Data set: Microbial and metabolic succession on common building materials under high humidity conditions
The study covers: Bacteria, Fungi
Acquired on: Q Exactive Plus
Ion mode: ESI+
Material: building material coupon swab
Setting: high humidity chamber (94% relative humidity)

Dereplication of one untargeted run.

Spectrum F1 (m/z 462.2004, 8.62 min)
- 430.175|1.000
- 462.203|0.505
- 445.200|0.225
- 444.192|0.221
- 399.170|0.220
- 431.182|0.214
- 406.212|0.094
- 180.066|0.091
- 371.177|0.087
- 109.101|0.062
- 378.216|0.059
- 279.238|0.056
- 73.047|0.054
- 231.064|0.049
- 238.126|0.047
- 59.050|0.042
Fragment formulas: 444.192 C26H26N3O4+, 430.175 C25H24N3O4+. Best ion formula, uncertain: C26H28N3O5+. Estimated probability 0.85.

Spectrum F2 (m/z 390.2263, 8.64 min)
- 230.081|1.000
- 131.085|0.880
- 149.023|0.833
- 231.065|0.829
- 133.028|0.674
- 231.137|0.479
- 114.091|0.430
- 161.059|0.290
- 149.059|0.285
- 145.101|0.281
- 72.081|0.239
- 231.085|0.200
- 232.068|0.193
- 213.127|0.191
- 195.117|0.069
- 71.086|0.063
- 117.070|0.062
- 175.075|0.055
Fragment formulas: 230.081 C13H12NO3+, 149.023 C8H5O3+, 131.085 C10H11+. The ion is C22H32NO5+. Likely class: Naphthofurans. Estimated probability 1.00.

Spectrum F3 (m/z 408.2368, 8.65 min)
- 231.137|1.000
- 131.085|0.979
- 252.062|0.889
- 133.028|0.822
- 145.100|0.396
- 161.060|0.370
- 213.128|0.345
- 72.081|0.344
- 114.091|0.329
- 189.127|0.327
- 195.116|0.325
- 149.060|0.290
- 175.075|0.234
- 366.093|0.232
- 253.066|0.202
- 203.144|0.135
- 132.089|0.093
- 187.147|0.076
Fragments: 231.137 C15H19O2+, 161.060 C10H9O2+, 133.028 C8H5O2+, 131.085 C10H11+. C22H33NO6, [M+H]+: Berkedrimane B or an isomer (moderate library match). O=C(C)NC(C(=O)OC1CCC(C)(C)C2CC=C3C(=O)OCC3(O)C12C)C(C)C. Compound class: Organoheterocyclic compounds > Naphthofurans.
